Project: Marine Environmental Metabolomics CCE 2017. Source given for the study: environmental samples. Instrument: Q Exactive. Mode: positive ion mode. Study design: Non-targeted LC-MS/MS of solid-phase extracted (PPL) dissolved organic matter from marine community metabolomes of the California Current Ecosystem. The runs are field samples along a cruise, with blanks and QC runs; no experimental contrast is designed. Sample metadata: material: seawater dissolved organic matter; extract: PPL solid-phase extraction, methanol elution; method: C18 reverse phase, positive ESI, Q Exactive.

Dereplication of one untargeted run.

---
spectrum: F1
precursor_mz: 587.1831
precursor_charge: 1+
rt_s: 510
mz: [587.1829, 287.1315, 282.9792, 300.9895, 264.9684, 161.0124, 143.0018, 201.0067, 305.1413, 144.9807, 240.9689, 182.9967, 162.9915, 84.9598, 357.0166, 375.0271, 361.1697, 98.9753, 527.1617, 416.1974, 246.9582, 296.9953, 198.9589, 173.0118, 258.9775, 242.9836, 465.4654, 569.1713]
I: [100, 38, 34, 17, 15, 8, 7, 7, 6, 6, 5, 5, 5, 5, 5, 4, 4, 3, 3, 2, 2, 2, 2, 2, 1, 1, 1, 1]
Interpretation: Not annotated.

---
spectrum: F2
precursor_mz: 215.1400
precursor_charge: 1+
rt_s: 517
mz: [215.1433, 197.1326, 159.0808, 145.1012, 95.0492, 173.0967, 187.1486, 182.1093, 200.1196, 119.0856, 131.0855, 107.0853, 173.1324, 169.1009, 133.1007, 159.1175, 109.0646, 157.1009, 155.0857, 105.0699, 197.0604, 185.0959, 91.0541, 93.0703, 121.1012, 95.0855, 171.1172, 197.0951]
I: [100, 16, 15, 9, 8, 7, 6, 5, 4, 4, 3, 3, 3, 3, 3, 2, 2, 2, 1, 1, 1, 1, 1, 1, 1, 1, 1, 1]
ion: ["C15H19O+ precursor", "C15H17+ (H2O lost)", "C11H11O+ (C4H8 lost)", null, "C6H7O+ (C9H12 lost)", "C12H13O+ (C3H6 lost)", "C14H19+ (CO lost)", "C14H14+•", "C14H16O+•", "C9H11+ (C6H8O lost)", "C10H11+ (C5H8O lost)", "C8H11+ (C7H8O lost)", "C13H17+ (C2H2O lost)", "C13H13+ (C2H6O lost)", "C10H13+ (C5H6O lost)", "C12H15+ (C3H4O lost)", "C7H9O+ (C8H10 lost)", null, "C12H11+ (C3H8O lost)", "C8H9+ (C7H10O lost)", null, "C13H13O+ (C2H6 lost)", "C7H7+ (C8H12O lost)", "C7H9+ (C8H10O lost)", "C9H13+ (C6H6O lost)", "C7H11+ (C8H8O lost)", "C13H15+ (C2H4O lost)", null]
Interpretation: Composition C15H19O+; not identified further. (p = 0.92)

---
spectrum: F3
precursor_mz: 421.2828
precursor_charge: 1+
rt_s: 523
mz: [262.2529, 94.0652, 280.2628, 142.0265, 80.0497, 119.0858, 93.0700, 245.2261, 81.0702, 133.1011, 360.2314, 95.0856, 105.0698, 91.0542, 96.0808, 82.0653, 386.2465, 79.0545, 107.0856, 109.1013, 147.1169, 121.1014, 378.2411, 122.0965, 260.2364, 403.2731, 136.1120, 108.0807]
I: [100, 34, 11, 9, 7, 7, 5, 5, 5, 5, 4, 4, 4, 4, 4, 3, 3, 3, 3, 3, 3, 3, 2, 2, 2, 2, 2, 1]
ion: ["C18H32N+ (C2H10NO5P lost)", "C6H8N+", "C18H34NO+ (C2H8NO4P lost)", "C2H9NO4P+", "C5H6N+", "C9H11+", "C7H9+", "C18H29+ (C2H13N2O5P lost)", "C6H9+", "C10H13+", null, "C7H11+", "C8H9+", "C7H7+", null, null, null, null, null, null, null, null, null, null, null, null, null, null]
Interpretation: Ion C20H42N2O5P+, likely [M+H]+ of C20H41N2O5P; structure open. Class: Organic phosphoric acids and derivatives. (p = 0.98).
Ranked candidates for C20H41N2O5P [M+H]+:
CCCCCCCCCC=CCCC=CC(O)C(N)COP(=O)(O)OCCN (in silico) 0.16
not listed 0.84

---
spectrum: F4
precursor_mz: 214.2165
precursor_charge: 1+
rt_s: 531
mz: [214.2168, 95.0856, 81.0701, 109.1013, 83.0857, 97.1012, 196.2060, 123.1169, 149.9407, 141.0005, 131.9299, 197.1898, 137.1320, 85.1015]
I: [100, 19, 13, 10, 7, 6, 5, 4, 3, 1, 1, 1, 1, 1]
ion: ["C13H28NO+ precursor", "C7H11+ (C6H17NO lost)", "C6H9+ (C7H19NO lost)", "C8H13+ (C5H15NO lost)", "C6H11+ (C7H17NO lost)", "C7H13+ (C6H15NO lost)", "C13H26N+ (H2O lost)", null, null, null, null, null, null, null]
Interpretation: Ion C13H28NO+, likely [M+H]+ of C13H27NO; structure open. (p = 0.98).
Ranked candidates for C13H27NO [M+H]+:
2-aminotridec-4-en-1-ol, CCCCCCCCC=CCC(N)CO 0.23
13-aminotridecan-2-one, CC(=O)CCCCCCCCCCCN 0.13
11-(oxiran-2-yl)undecan-1-amine, NCCCCCCCCCCCC1CO1 0.08
not listed 0.56

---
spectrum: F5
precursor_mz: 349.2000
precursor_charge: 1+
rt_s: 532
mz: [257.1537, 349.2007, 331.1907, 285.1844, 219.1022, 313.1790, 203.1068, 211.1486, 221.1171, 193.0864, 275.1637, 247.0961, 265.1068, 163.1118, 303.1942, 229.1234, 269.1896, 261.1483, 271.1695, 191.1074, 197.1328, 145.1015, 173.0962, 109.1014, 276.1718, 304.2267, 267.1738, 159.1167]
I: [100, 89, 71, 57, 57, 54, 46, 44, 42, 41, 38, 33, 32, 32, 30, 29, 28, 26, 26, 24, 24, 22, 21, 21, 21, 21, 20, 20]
ion: ["C17H21O2+ (C3H8O3 lost)", "C20H29O5+ precursor", "C20H27O4+ (H2O lost)", "C19H25O2+ (CH2O2 + H2O lost)", "C13H15O3+ (C7H14O2 lost)", "C20H25O3+ (2 H2O lost)", "C13H15O2+ (C7H14O3 lost)", "C16H19+ (C4H10O5 lost)", "C13H17O3+ (C7H12O2 lost)", "C11H13O3+ (C9H16O2 lost)", "C17H23O3+ (C3H6O2 lost)", "C14H15O4+ (C6H14O lost)", "C14H17O5+ (C6H12 lost)", "C11H15O+ (C9H14O4 lost)", null, "C15H17O2+ (C5H12O3 lost)", "C19H25O+ (CH4O4 lost)", "C16H21O3+ (C4H8O2 lost)", "C18H23O2+ (C2H6O3 lost)", "C12H15O2+ (C8H14O3 lost)", "C15H17+ (C5H12O5 lost)", null, "C12H13O+ (C8H16O4 lost)", "C8H13+", "C17H24O3+•", null, "C19H23O+ (CH6O4 lost)", "C12H15+ (C8H14O5 lost)"]
Interpretation: Composition C20H29O5+; not identified further. (p = 1.00)
